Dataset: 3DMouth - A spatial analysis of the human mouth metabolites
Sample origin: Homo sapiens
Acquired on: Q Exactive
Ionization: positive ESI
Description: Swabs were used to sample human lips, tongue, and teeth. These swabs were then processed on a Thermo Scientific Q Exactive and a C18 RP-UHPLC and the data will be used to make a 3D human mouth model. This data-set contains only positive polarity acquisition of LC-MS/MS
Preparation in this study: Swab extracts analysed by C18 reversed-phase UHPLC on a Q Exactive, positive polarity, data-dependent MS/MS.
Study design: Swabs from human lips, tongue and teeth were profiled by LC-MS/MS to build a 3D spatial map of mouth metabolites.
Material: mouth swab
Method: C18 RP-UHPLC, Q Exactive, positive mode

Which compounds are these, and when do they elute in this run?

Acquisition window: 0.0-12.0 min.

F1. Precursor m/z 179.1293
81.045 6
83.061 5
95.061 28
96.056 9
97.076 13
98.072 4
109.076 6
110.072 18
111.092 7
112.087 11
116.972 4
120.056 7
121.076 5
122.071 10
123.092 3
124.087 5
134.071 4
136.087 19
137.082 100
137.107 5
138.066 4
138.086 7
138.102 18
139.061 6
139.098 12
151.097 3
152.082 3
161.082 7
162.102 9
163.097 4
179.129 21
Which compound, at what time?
The ion is C9H15N4+. Confidence 0.99. tR 10.7 min.
Peaks: 81.045 C4H5N2+ (loss of C5H10N2) | 83.061 C4H7N2+ (loss of C5H8N2) | 95.061 C5H7N2+ (loss of C4H8N2) | 96.056 C4H6N3+ (loss of C5H9N) | 97.076 C5H9N2+ (loss of C4H6N2) | 109.076 C6H9N2+ (loss of C3H6N2) | 110.072 C5H8N3+ (loss of C4H7N) | 111.092 C6H11N2+ (loss of C3H4N2) | 112.087 C5H10N3+ (loss of C4H5N) | 120.056 C6H6N3+ (loss of C3H9N) | 121.076 C7H9N2+ (loss of C2H6N2) | 122.071 C6H8N3+ (loss of C3H7N) | 124.087 C6H10N3+ (loss of C3H5N) | 134.071 C7H8N3+ (loss of C2H7N) | 136.087 C7H10N3+ (loss of C2H5N) | 137.082 C6H9N4+ (loss of C3H6) | 137.107 C8H13N2+ (loss of CH2N2) | 138.102 C7H12N3+ (loss of C2H3N) | 139.098 C6H11N4+ (loss of C3H4) | 162.102 C9H12N3+ (loss of NH3) | 163.097 C8H11N4+ (loss of CH4) | 179.129 C9H15N4+ precursor

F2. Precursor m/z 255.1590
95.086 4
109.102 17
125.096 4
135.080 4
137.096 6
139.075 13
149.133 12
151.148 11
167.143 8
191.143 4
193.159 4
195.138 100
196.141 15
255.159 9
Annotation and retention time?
The ion is C14H23O4+. Confidence 0.99. tR 4.5 min.
Peaks: 95.086 C7H11+ (loss of C7H12O4) | 109.102 C8H13+ (loss of C6H10O4) | 125.096 C8H13O+ (loss of C6H10O3) | 137.096 C9H13O+ (loss of C5H10O3) | 139.075 C8H11O2+ (loss of C6H12O2) | 149.133 C11H17+ (loss of C3H6O4) | 151.148 C11H19+ (loss of C3H4O4) | 167.143 C11H19O+ (loss of C3H4O3) | 191.143 C13H19O+ (loss of CH2O2 + H2O) | 195.138 C12H19O2+ (loss of C2H4O2) | 255.159 C14H23O4+ precursor

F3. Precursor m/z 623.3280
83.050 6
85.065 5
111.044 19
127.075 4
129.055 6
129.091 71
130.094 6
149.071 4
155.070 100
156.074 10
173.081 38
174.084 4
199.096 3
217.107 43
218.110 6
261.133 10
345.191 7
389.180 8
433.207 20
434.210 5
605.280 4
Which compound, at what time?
The ion is C29H51O14+. This ion alone may not settle the call. Confidence 0.92. tR 5.1 min.
Peaks: 83.050 C5H7O+ | 85.065 C5H9O+ | 111.044 C6H7O2+ | 129.055 C6H9O3+ | 129.091 C7H13O2+ | 173.081 C8H13O4+ | 217.107 C10H17O5+ | 261.133 C12H21O6+ | 345.191 C17H29O7+ | 389.180 C18H29O9+ | 433.207 C20H33O10+ (loss of C9H18O4)

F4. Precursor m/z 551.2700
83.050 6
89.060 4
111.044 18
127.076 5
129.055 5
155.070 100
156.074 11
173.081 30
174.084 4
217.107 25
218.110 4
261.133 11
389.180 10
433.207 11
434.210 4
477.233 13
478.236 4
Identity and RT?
The ion is C25H43O13+. This ion alone may not settle the call. Confidence 0.94. tR 4.3 min.
Peaks: 83.050 C5H7O+ | 89.060 C4H9O2+ | 111.044 C6H7O2+ | 127.076 C7H11O2+ | 129.055 C6H9O3+ | 173.081 C8H13O4+ | 217.107 C10H17O5+ | 261.133 C12H21O6+ | 389.180 C18H29O9+ (loss of C7H14O4) | 433.207 C20H33O10+ (loss of C5H10O3) | 477.233 C22H37O11+ (loss of C3H6O2)

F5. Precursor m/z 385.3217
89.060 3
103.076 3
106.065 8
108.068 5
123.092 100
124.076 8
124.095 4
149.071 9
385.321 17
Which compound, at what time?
Ion C25H41N2O+, likely [M+H]+ of C25H40N2O; structure open. Confidence 0.96. tR 7.5 min.
Peaks: 106.065 C7H8N+ | 123.092 C7H11N2+ | 124.076 C7H10NO+ | 149.071 C8H9N2O+ | 385.321 C25H41N2O+ precursor

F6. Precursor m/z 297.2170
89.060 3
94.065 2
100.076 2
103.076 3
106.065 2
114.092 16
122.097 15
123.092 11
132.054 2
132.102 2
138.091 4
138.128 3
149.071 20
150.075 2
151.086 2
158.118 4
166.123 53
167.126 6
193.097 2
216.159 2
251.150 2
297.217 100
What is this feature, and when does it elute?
The ion is C16H29N2O3+. Confidence 0.91. tR 2.6 min.
Peaks: 103.076 C5H11O2+ (loss of C11H18N2O) | 114.092 C6H12NO+ (loss of C10H17NO2) | 122.097 C8H12N+ (loss of C8H17NO3) | 123.092 C7H11N2+ (loss of C9H18O3) | 138.091 C8H12NO+ (loss of C8H17NO2) | 138.128 C9H16N+ (loss of C7H13NO3) | 149.071 C8H9N2O+ (loss of C8H20O2) | 151.086 C8H11N2O+ (loss of C8H18O2) | 158.118 C8H16NO2+ (loss of C8H13NO) | 166.123 C10H16NO+ (loss of C6H13NO2) | 216.159 C11H22NO3+ (loss of C5H7N) | 297.217 C16H29N2O3+ precursor

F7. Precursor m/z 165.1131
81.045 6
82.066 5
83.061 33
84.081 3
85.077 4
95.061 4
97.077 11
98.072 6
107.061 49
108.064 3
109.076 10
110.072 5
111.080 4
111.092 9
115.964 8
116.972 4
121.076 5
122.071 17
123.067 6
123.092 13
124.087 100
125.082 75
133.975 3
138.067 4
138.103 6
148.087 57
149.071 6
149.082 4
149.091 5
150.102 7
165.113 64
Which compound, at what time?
The ion is C8H13N4+. Confidence 1.00. tR 10.8 min.
Peaks: 81.045 C4H5N2+ (loss of C4H8N2) | 82.066 C5H8N+ (loss of C3H5N3) | 83.061 C4H7N2+ (loss of C4H6N2) | 85.077 C4H9N2+ (loss of C4H4N2) | 95.061 C5H7N2+ (loss of C3H6N2) | 97.077 C5H9N2+ (loss of C3H4N2) | 98.072 C4H8N3+ (loss of C4H5N) | 107.061 C6H7N2+ (loss of C2H6N2) | 109.076 C6H9N2+ (loss of C2H4N2) | 110.072 C5H8N3+ (loss of C3H5N) | 111.092 C6H11N2+ (loss of C2H2N2) | 121.076 C7H9N2+ (loss of CH4N2) | 122.071 C6H8N3+ (loss of C2H5N) | 123.067 C5H7N4+ (loss of C3H6) | 123.092 C7H11N2+ (loss of CH2N2) | 124.087 C6H10N3+ (loss of C2H3N) | 125.082 C5H9N4+ (loss of C3H4) | 138.103 C7H12N3+ (loss of HCN) | 148.087 C8H10N3+ (loss of NH3) | 165.113 C8H13N4+ precursor

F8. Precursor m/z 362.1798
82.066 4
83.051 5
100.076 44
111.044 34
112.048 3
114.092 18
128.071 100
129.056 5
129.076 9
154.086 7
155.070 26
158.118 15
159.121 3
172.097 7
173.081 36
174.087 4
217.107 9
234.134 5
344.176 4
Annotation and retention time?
Ion C16H28NO8+, likely [M+H]+ of C16H27NO8; structure open. Likely class: Carboxylic acids and derivatives. Confidence 0.98. tR 2.7 min.
Peaks: 83.051 C5H7O+ | 100.076 C5H10NO+ | 111.044 C6H7O2+ | 114.092 C6H12NO+ | 128.071 C6H10NO2+ | 129.056 C6H9O3+ | 154.086 C8H12NO2+ | 158.118 C8H16NO2+ | 172.097 C8H14NO3+ (loss of C8H14O5) | 173.081 C8H13O4+ (loss of C8H15NO4) | 217.107 C10H17O5+ (loss of C6H11NO3) | 234.134 C10H20NO5+ (loss of C6H8O3)

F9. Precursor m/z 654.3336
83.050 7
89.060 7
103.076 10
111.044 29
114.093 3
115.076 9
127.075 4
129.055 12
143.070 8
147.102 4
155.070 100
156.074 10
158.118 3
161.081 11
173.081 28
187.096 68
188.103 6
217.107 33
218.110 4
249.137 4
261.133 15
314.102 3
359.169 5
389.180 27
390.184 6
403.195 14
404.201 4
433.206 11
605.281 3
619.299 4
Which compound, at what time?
Ion C29H52NO15+, likely [M+NH4]+ of C29H48O15; structure open. Likely class: Carboxylic acids and derivatives. Confidence 0.93. tR 4.7 min.
Structure candidates for C29H48O15 [M+NH4]+, most likely first: 0.12 COC(=O)CCCCC(=O)OCCOCCOC(=O)CCCCC(=O)OCCOCCOC(=O)CCCCC(=O)OCCO (in silico) | 0.88 something else
Peaks: 83.050 C5H7O+ | 89.060 C4H9O2+ | 103.076 C5H11O2+ | 111.044 C6H7O2+ | 115.076 C6H11O2+ | 129.055 C6H9O3+ | 143.070 C7H11O3+ | 161.081 C7H13O4+ | 173.081 C8H13O4+ | 187.096 C9H15O4+ | 217.107 C10H17O5+ | 261.133 C12H21O6+ | 389.180 C18H29O9+ | 403.195 C19H31O9+ | 433.206 C20H33O10+ | 619.299 C29H47O14+ (loss of H2O + NH3)

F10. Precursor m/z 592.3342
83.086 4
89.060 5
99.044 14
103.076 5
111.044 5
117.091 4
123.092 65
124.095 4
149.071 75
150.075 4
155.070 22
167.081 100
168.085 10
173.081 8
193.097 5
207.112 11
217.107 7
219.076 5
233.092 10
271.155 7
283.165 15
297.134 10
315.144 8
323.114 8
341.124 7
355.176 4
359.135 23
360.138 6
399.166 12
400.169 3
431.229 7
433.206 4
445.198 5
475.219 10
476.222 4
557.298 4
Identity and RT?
Ion C29H46N5O8+, likely [M+NH4]+ of C29H42N4O8; structure open. Likely class: Benzene and substituted derivatives. Confidence 0.90. tR 4.5 min.
Peaks: 83.086 C6H11+ | 99.044 C5H7O2+ | 103.076 C5H11O2+ | 111.044 C6H7O2+ | 123.092 C7H11N2+ | 149.071 C8H9N2O+ | 167.081 C8H11N2O2+ | 173.081 C8H13O4+ | 193.097 C10H13N2O2+ | 207.112 C11H15N2O2+ | 219.076 C11H11N2O3+ | 233.092 C12H13N2O3+ | 341.124 C16H21O8+ | 359.135 C17H19N4O5+ | 431.229 C22H31N4O5+ (loss of C7H15NO3) | 445.198 C23H29N2O7+ (loss of C6H17N3O) | 475.219 C23H31N4O7+ (loss of C6H15NO) | 557.298 C29H41N4O7+ (loss of H2O + NH3)

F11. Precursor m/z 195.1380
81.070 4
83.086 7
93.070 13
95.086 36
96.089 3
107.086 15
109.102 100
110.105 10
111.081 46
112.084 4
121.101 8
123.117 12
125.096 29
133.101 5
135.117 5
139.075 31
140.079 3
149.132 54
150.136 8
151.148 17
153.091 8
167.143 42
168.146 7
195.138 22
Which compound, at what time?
Ion C12H19O2+, likely [M+H]+ of C12H18O2; structure open. Confidence 0.87. tR 5.0 min.
Peaks: 81.070 C6H9+ (loss of C6H10O2) | 83.086 C6H11+ (loss of C6H8O2) | 93.070 C7H9+ (loss of C5H10O2) | 95.086 C7H11+ (loss of C5H8O2) | 107.086 C8H11+ (loss of C4H8O2) | 109.102 C8H13+ (loss of C4H6O2) | 111.081 C7H11O+ (loss of C5H8O) | 121.101 C9H13+ (loss of C3H6O2) | 123.117 C9H15+ (loss of C3H4O2) | 125.096 C8H13O+ (loss of C4H6O) | 133.101 C10H13+ (loss of C2H6O2) | 135.117 C10H15+ (loss of C2H4O2) | 139.075 C8H11O2+ (loss of C4H8) | 149.132 C11H17+ (loss of CH2O2) | 151.148 C11H19+ (loss of CO2) | 153.091 C9H13O2+ (loss of C3H6) | 167.143 C11H19O+ (loss of CO) | 195.138 C12H19O2+ precursor

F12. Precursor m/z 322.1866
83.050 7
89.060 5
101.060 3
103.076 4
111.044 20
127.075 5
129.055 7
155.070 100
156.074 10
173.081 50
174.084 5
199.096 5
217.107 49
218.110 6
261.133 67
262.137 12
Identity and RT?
Ion C14H28NO7+, likely [M+NH4]+ of C14H24O7; structure open. Confidence 0.94. tR 3.5 min.
Structure candidates for C14H24O7 [M+NH4]+, most likely first: 0.52 1,4,7,10,13-pentaoxacyclononadecane-14,19-dione, O=C1CCCCC(=O)OCCOCCOCCOCCO1 | 0.48 something else
Peaks: 83.050 C5H7O+ | 89.060 C4H9O2+ | 111.044 C6H7O2+ | 127.075 C7H11O2+ (loss of C7H17NO5) | 129.055 C6H9O3+ (loss of C8H19NO4) | 173.081 C8H13O4+ (loss of C6H15NO3) | 217.107 C10H17O5+ (loss of C4H11NO2) | 261.133 C12H21O6+ (loss of C2H7NO)

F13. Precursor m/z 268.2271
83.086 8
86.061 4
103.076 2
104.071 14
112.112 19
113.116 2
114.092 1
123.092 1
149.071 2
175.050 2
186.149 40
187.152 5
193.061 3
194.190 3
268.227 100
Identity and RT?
The ion is C16H30NO2+. Confidence 0.99. tR 3.1 min.
Peaks: 83.086 C6H11+ (loss of C10H19NO2) | 86.061 C4H8NO+ (loss of C12H22O) | 104.071 C4H10NO2+ (loss of C12H20) | 112.112 C7H14N+ (loss of C9H16O2) | 186.149 C10H20NO2+ (loss of C6H10) | 194.190 C13H24N+ (loss of C3H6O2) | 268.227 C16H30NO2+ precursor

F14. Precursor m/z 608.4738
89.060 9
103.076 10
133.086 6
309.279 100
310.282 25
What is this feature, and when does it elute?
Ion C32H66NO9+, likely [M+NH4]+ of C32H62O9; structure open. Likely class: Fatty Acyls. Confidence 0.99. tR 8.3 min.
Structure candidates for C32H62O9 [M+NH4]+, most likely first: 0.19 CCCCCCCCC=CCCCCCCCC(=O)OCCOCCOCCOCCOCCOCCOCCO (in silico) | 0.81 something else
Peaks: 103.076 C5H11O2+ | 309.279 C20H37O2+

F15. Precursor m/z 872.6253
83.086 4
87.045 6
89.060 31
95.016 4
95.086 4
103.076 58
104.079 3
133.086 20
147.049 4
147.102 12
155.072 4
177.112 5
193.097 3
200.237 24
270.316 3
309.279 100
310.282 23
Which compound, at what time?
The ion is C44H90NO15+. Confidence 0.92. tR 8.2 min.
Peaks: 83.086 C6H11+ | 87.045 C4H7O2+ | 89.060 C4H9O2+ | 103.076 C5H11O2+ | 133.086 C6H13O3+ | 147.102 C7H15O3+ | 177.112 C8H17O4+ | 200.237 C13H30N+ | 309.279 C20H37O2+

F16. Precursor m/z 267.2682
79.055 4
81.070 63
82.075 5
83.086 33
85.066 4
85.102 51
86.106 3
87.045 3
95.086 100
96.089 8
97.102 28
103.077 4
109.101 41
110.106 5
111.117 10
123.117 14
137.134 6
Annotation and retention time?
The ion is C18H35O+. Likely class: Fatty Acyls. Confidence 1.00. tR 8.9 min.
Structure candidates for C18H36O2 [M+H-H2O]+, most likely first: 0.10 stearic acid, CCCCCCCCCCCCCCCCCC(=O)O | 0.90 something else
Peaks: 81.070 C6H9+ (loss of C12H26O) | 83.086 C6H11+ (loss of C12H24O) | 85.066 C5H9O+ (loss of C13H26) | 85.102 C6H13+ (loss of C12H22O) | 95.086 C7H11+ (loss of C11H24O) | 97.102 C7H13+ (loss of C11H22O) | 109.101 C8H13+ (loss of C10H22O) | 111.117 C8H15+ (loss of C10H20O) | 123.117 C9H15+ (loss of C9H20O) | 137.134 C10H17+ (loss of C8H18O)
